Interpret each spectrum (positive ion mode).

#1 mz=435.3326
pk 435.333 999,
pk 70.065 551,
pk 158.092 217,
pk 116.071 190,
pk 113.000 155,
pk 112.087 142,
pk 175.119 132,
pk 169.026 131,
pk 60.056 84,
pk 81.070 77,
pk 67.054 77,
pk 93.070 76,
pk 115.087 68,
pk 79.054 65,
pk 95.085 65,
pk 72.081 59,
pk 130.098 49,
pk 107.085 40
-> Ion C24H43N4O3+, likely [M+H]+ of C24H42N4O3; structure open. Likely class: Carboxylic acids and derivatives. Estimated probability 0.98. It comes off at 2.8 min.
Fragment ions: 435.333 C24H43N4O3+ precursor; 175.119 C6H15N4O2+; 158.092 C6H12N3O2+; 130.098 C5H12N3O+; 116.071 C5H10NO2+; 115.087 C5H11N2O+; 112.087 C5H10N3+; 107.085 C8H11+; 95.085 C7H11+; 93.070 C7H9+; 81.070 C6H9+; 79.054 C6H7+; 72.081 C4H10N+; 70.065 C4H8N+; 67.054 C5H7+

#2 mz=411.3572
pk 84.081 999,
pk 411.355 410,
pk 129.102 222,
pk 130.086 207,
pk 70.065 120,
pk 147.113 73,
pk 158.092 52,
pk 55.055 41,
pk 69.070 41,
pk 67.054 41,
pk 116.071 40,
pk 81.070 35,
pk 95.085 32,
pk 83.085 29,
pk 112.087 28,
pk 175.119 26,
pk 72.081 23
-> Ion C24H47N2O3+, likely [M+H]+ of C24H46N2O3; structure open. Likely class: Carboxylic acids and derivatives. Estimated probability 0.97. It comes off at 2.9 min.
Fragment ions: 411.355 C24H47N2O3+ precursor; 147.113 C6H15N2O2+; 130.086 C6H12NO2+; 129.102 C6H13N2O+; 84.081 C5H10N+; 70.065 C4H8N+; 69.070 C5H9+; 67.054 C5H7+; 55.055 C4H7+

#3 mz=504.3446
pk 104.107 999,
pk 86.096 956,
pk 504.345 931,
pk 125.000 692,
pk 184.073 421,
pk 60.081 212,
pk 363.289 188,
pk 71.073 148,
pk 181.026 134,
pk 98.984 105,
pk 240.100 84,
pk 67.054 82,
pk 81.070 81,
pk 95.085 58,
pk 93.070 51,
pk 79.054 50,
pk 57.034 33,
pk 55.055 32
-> Ion C26H51NO6P+, likely [M+H]+ of C26H50NO6P; structure open. Estimated probability 0.93. It comes off at 2.9 min.
Fragment ions: 504.345 C26H51NO6P+ precursor; 363.289 C23H39O3+ loss of C3H12NO3P; 240.100 C8H19NO5P+; 184.073 C5H15NO4P+; 181.026 C5H10O5P+; 125.000 C2H6O4P+; 104.107 C5H14NO+; 98.984 H4O4P+; 95.085 C7H11+; 93.070 C7H9+; 86.096 C5H12N+; 81.070 C6H9+; 79.054 C6H7+; 67.054 C5H7+; 60.081 C3H10N+

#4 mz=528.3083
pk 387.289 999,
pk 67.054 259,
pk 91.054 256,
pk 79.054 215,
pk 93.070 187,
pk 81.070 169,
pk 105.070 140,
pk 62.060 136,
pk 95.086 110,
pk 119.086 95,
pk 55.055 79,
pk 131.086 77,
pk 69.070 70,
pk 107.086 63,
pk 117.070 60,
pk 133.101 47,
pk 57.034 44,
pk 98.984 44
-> [M+H]+ of LPE 22:5, C27H46NO7P (rule-based lipid annotation). Double-bond position and branching are not determined. It comes off at 3.0 min.
Fragment ions: 387.289 C25H39O3+ loss of C2H8NO4P; 133.101 C10H13+; 131.086 C10H11+; 119.086 C9H11+; 117.070 C9H9+; 107.086 C8H11+; 105.070 C8H9+; 98.984 H4O4P+; 95.086 C7H11+; 93.070 C7H9+; 91.054 C7H7+; 81.070 C6H9+; 79.054 C6H7+; 69.070 C5H9+; 67.054 C5H7+; 62.060 C2H8NO+; 57.034 C3H5O+; 55.055 C4H7+

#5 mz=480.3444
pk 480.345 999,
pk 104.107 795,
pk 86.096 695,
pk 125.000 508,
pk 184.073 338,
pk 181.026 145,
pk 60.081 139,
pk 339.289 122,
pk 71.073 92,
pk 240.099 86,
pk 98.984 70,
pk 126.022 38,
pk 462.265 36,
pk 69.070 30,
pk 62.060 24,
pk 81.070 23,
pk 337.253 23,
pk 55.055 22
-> Ion formula C24H51NO6P+; adduct and structure open. Likely class: Glycerophospholipids. Estimated probability 1.00. It comes off at 3.0 min.
Fragment ions: 480.345 C24H51NO6P+ precursor; 339.289 C21H39O3+ loss of C3H12NO3P; 240.099 C8H19NO5P+; 184.073 C5H15NO4P+; 181.026 C5H10O5P+; 125.000 C2H6O4P+; 104.107 C5H14NO+; 98.984 H4O4P+; 86.096 C5H12N+; 60.081 C3H10N+

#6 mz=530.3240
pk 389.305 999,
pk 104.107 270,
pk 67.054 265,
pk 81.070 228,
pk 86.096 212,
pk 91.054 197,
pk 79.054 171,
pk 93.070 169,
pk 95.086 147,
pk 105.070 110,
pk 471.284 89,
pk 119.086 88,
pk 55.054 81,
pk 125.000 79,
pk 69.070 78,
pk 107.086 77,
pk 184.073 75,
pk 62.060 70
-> Ion formula C27H49NO7P+; adduct and structure open. Likely class: Glycerophospholipids. Estimated probability 1.00. It comes off at 3.0 min.
Fragment ions: 389.305 C25H41O3+ loss of C2H8NO4P; 184.073 C5H15NO4P+; 125.000 C2H6O4P+; 119.086 C9H11+; 107.086 C8H11+; 105.070 C8H9+; 104.107 C5H14NO+; 95.086 C7H11+; 93.070 C7H9+; 91.054 C7H7+; 86.096 C5H12N+; 81.070 C6H9+; 79.054 C6H7+; 69.070 C5H9+; 67.054 C5H7+; 62.060 C2H8NO+; 55.054 C4H7+

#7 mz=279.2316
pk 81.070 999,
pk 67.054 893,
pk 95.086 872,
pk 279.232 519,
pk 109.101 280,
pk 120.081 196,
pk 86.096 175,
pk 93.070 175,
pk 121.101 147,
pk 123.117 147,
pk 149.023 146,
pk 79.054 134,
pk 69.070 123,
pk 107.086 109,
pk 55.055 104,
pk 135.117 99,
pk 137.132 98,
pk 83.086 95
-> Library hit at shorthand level: FA 18:3 | C18H30O2 | [M+H]+. Compound class: fatty acid. It comes off at 3.0 min.
Fragment ions: 279.232 C18H31O2+ precursor; 137.132 C10H17+ loss of C8H14O2; 135.117 C10H15+ loss of C8H16O2; 123.117 C9H15+ loss of C9H16O2; 121.101 C9H13+ loss of C9H18O2; 109.101 C8H13+ loss of C10H18O2; 107.086 C8H11+ loss of C10H20O2; 95.086 C7H11+ loss of C11H20O2; 93.070 C7H9+ loss of C11H22O2; 83.086 C6H11+ loss of C12H20O2; 81.070 C6H9+ loss of C12H22O2; 79.054 C6H7+; 69.070 C5H9+; 67.054 C5H7+; 55.055 C4H7+

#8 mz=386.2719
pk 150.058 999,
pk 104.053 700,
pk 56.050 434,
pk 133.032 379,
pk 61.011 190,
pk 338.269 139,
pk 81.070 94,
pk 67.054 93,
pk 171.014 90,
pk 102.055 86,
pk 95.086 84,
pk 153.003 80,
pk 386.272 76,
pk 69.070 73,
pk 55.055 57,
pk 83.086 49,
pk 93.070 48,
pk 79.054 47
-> Ion C21H40NO3S+, likely [M+H]+ of C21H39NO3S; structure open. Estimated probability 0.98. It comes off at 3.2 min.
Fragment ions: 386.272 C21H40NO3S+ precursor; 338.269 C20H36NO3+ loss of CH4S; 150.058 C5H12NO2S+; 133.032 C5H9O2S+; 104.053 C4H10NS+; 102.055 C4H8NO2+; 95.086 C7H11+; 93.070 C7H9+; 83.086 C6H11+; 81.070 C6H9+; 79.054 C6H7+; 69.070 C5H9+; 67.054 C5H7+; 61.011 C2H5S+; 56.050 C3H6N+; 55.055 C4H7+

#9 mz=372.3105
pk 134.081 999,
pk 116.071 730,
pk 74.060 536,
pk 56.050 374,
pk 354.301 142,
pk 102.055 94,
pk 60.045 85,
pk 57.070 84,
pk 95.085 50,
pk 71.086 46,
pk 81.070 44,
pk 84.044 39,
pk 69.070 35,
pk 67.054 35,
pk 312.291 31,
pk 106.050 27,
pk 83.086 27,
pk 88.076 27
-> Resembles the [M+H]+ spectrum of a known compound (CCCCCCCCCCCCCCCC(=O)NC(CCO)C(=O)O, m/z 358.2952); the precursor differs by +CH2. Formula C21H41NO4, [M+H]+. Most simply one more CH2 (methylated form or homolog), position undetermined. The scaffold is a hypothesis. It comes off at 3.2 min.
Fragment ions: 354.301 C21H40NO3+ loss of H2O; 134.081 C5H12NO3+; 116.071 C5H10NO2+; 102.055 C4H8NO2+; 95.085 C7H11+; 88.076 C4H10NO+; 84.044 C4H6NO+; 83.086 C6H11+; 81.070 C6H9+; 74.060 C3H8NO+; 71.086 C5H11+; 69.070 C5H9+; 67.054 C5H7+; 57.070 C4H9+; 56.050 C3H6N+

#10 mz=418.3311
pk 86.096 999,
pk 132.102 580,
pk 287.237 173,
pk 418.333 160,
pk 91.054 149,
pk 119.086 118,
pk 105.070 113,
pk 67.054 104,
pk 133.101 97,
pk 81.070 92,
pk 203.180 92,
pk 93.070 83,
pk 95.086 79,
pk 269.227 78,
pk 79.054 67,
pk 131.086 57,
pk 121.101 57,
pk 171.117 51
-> Ion C26H44NO3+, likely [M+H]+ of C26H43NO3; structure open. Likely class: Carboxylic acids and derivatives. Estimated probability 0.97. It comes off at 3.3 min.
Fragment ions: 418.333 C26H44NO3+ precursor; 287.237 C20H31O+ loss of C6H13NO2; 269.227 C20H29+ loss of C6H15NO3; 203.180 C15H23+; 171.117 C13H15+; 133.101 C10H13+; 132.102 C6H14NO2+; 131.086 C10H11+; 121.101 C9H13+; 119.086 C9H11+; 105.070 C8H9+; 95.086 C7H11+; 93.070 C7H9+; 91.054 C7H7+; 86.096 C5H12N+; 81.070 C6H9+; 79.054 C6H7+; 67.054 C5H7+

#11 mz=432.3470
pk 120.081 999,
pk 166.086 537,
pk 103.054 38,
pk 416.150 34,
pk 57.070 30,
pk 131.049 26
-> [M+H]+ of C27H45NO3; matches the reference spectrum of CCCCCCCCCCCCCCCCCC(=O)NC(Cc1ccccc1)C(=O)O. Branching and double-bond position are not determined by this spectrum. It comes off at 3.4 min.
Fragment ions: 166.086 C9H12NO2+; 131.049 C9H7O+; 120.081 C8H10N+; 103.054 C8H7+

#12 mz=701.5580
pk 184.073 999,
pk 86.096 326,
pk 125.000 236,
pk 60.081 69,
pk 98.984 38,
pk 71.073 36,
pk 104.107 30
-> sphingomyelin; SM 34:2;O2; C39H77N2O6P; [M+H]+. It comes off at 3.5 min.
Fragment ions: 184.073 C5H15NO4P+; 125.000 C2H6O4P+; 86.096 C5H12N+; 60.081 C3H10N+

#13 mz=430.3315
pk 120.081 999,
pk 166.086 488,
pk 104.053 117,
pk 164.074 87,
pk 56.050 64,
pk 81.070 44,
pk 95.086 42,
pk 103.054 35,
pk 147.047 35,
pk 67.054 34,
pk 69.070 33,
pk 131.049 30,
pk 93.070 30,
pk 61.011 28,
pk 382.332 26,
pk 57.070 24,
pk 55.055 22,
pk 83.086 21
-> Ion C27H44NO3+, likely [M+H]+ of C27H43NO3; structure open. Likely class: Carboxylic acids and derivatives. Estimated probability 0.95. It comes off at 3.5 min.
Fragment ions: 166.086 C9H12NO2+; 120.081 C8H10N+; 95.086 C7H11+; 81.070 C6H9+; 56.050 C3H6N+

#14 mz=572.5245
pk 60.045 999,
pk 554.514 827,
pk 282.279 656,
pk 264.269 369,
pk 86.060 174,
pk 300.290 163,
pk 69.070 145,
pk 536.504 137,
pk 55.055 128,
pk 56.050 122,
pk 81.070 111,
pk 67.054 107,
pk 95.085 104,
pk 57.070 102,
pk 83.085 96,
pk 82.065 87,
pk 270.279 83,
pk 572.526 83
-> Ion formula C34H70NO5+; adduct and structure open. Likely class: Sphingolipids. Estimated probability 1.00. It comes off at 3.5 min.
Fragment ions: 572.526 C34H70NO5+ precursor; 554.514 C34H68NO4+ loss of H2O; 536.504 C34H66NO3+ loss of 2 H2O; 300.290 C18H38NO2+; 282.279 C18H36NO+; 270.279 C17H36NO+; 264.269 C18H34N+; 95.085 C7H11+; 86.060 C4H8NO+; 83.085 C6H11+; 82.065 C5H8N+; 81.070 C6H9+; 69.070 C5H9+; 67.054 C5H7+; 60.045 C2H6NO+; 57.070 C4H9+; 56.050 C3H6N+; 55.055 C4H7+

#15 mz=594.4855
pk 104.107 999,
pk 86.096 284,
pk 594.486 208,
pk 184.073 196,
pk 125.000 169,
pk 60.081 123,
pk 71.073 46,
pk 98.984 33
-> Ion formula C32H69NO6P+; adduct and structure open. Likely class: Glycerophospholipids. Estimated probability 1.00. It comes off at 3.5 min.
Fragment ions: 594.486 C32H69NO6P+ precursor; 184.073 C5H15NO4P+; 125.000 C2H6O4P+; 104.107 C5H14NO+; 86.096 C5H12N+; 60.081 C3H10N+

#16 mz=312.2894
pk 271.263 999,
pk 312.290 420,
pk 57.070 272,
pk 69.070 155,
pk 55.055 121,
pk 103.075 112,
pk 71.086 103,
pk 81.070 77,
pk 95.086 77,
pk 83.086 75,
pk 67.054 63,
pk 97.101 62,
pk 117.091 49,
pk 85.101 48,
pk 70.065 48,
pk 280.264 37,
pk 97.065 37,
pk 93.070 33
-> Tentative composition C19H38NO2+. Estimated probability 0.87. It comes off at 3.6 min.
Fragment ions: 312.290 C19H38NO2+ precursor; 271.263 C17H35O2+ loss of C2H3N; 117.091 C6H13O2+ loss of C13H25N; 103.075 C5H11O2+; 97.101 C7H13+; 95.086 C7H11+; 85.101 C6H13+; 83.086 C6H11+; 81.070 C6H9+; 71.086 C5H11+; 70.065 C4H8N+; 69.070 C5H9+; 67.054 C5H7+; 57.070 C4H9+; 55.055 C4H7+

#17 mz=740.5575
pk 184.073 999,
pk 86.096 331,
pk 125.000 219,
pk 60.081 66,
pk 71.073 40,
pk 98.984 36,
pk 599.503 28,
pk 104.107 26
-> Level 3: PC O-34:4 | C42H78NO7P | [M+H]+. It comes off at 3.8 min.
Fragment ions: 184.073 C5H15NO4P+; 125.000 C2H6O4P+; 86.096 C5H12N+; 60.081 C3H10N+

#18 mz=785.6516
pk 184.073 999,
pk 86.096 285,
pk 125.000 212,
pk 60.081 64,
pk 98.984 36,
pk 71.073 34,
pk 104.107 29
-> SM 40:2;O2, C45H89N2O6P, [M+H]+; sphingomyelin by its class-specific fragments. It comes off at 4.5 min.
Fragment ions: 184.073 C5H15NO4P+; 125.000 C2H6O4P+; 86.096 C5H12N+; 60.081 C3H10N+

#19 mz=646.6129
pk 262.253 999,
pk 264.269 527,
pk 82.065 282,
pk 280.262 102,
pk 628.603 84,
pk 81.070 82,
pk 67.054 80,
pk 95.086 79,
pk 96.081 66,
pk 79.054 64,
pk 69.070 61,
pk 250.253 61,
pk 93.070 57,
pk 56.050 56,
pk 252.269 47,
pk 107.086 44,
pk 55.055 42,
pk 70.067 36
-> Level 3: Cer 42:3;O2 | C42H79NO3 | [M+H]+. It comes off at 4.6 min.
Fragment ions: 628.603 C42H78NO2+ loss of H2O; 280.262 C18H34NO+; 264.269 C18H34N+; 262.253 C18H32N+; 252.269 C17H34N+; 250.253 C17H32N+; 107.086 C8H11+; 96.081 C6H10N+; 95.086 C7H11+; 93.070 C7H9+; 82.065 C5H8N+; 81.070 C6H9+; 79.054 C6H7+; 69.070 C5H9+; 67.054 C5H7+; 56.050 C3H6N+; 55.055 C4H7+

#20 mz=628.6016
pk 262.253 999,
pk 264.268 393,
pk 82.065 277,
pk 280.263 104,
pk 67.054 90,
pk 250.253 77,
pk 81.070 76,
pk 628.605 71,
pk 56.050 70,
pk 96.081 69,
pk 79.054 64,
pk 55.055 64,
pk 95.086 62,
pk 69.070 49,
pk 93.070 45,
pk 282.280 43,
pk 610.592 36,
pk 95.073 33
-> ceramide; Cer 42:3;O2; C42H79NO3; [M+H-H2O]+. Sum composition; the individual chains are not resolved. It comes off at 4.7 min.
Fragment ions: 628.605 C42H78NO2+ precursor; 282.280 C18H36NO+; 280.263 C18H34NO+; 264.268 C18H34N+; 262.253 C18H32N+; 250.253 C17H32N+; 96.081 C6H10N+; 95.086 C7H11+; 93.070 C7H9+; 82.065 C5H8N+; 81.070 C6H9+; 79.054 C6H7+; 69.070 C5H9+; 67.054 C5H7+; 56.050 C3H6N+; 55.055 C4H7+

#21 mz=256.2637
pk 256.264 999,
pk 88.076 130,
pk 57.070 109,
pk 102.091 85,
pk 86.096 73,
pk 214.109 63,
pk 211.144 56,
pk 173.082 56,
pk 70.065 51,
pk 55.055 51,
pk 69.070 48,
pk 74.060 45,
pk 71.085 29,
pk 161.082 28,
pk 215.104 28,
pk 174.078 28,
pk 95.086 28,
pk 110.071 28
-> Ion formula C16H34NO+; adduct and structure open. Estimated probability 0.99. It comes off at 5.3 min.
Structure candidates for C16H33NO [M+H]+, most likely first: Palmitamide, CCCCCCCCCCCCCCCC(N)=O: 28%; other: 72%
Fragment ions: 256.264 C16H34NO+ precursor; 102.091 C5H12NO+ loss of C11H22; 95.086 C7H11+ loss of C9H23NO; 88.076 C4H10NO+ loss of C12H24; 86.096 C5H12N+ loss of C11H22O; 74.060 C3H8NO+ loss of C13H26; 71.085 C5H11+ loss of C11H23NO; 70.065 C4H8N+ loss of C12H26O; 69.070 C5H9+ loss of C11H25NO; 57.070 C4H9+ loss of C12H25NO; 55.055 C4H7+

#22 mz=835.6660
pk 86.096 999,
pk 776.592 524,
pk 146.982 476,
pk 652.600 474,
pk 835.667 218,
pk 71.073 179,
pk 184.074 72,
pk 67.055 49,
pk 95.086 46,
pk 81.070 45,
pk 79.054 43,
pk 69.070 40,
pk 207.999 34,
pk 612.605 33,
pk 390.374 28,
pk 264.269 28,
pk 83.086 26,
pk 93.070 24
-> Lipid SM 42:2;O2 (C47H93N2O6P, [M+Na]+); chains and positions are not fixed. Estimated probability 0.92. It comes off at 5.6 min.
Fragment ions: 835.667 C47H93N2NaO6P+ precursor; 776.592 C44H84NNaO6P+ loss of C3H9N; 146.982 C2H5NaO4P+; 95.086 C7H11+; 86.096 C5H12N+; 81.070 C6H9+; 79.054 C6H7+; 67.055 C5H7+

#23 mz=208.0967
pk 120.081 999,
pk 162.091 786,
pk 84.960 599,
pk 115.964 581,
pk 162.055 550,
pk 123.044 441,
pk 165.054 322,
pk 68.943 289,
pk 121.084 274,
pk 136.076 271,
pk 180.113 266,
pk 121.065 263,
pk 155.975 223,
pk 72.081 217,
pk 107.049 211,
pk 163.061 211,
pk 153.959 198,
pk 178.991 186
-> Ion C11H14NO3+, likely [M+H]+ of C11H13NO3; structure open. Estimated probability 0.90. It comes off at 5.8 min.
Structure candidates for C11H13NO3 [M+H]+, most likely first: N-acetylphenylalanine, CC(=O)NC(Cc1ccccc1)C(=O)O: 21%; 4-acetyl-phenylalanine, CC(=O)c1ccc(CC(N)C(=O)O)cc1: 5%; other: 74%
Fragment ions: 165.054 C9H9O3+ loss of C2H5N; 162.091 C10H12NO+ loss of CH2O2; 162.055 C9H8NO2+ loss of C2H6O; 136.076 C8H10NO+ loss of C3H4O2; 123.044 C7H7O2+ loss of C4H7NO; 121.065 C8H9O+ loss of C3H5NO2; 120.081 C8H10N+ loss of C3H4O3; 107.049 C7H7O+ loss of C4H7NO2; 72.081 C4H10N+ loss of C7H4O3

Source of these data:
Species: Mus musculus
MS platform: Q Exactive
Sample metadata: material: small intestine tissue; distance from anus: 50 cm; health: healthy; setting: duodenum; time: 89 days post infection; method: C8 reverse phase, positive mode, Q Exactive ddMS2; treatment: uninfected control
Project: Mice GIMap Small-Intestine Positive
MassIVE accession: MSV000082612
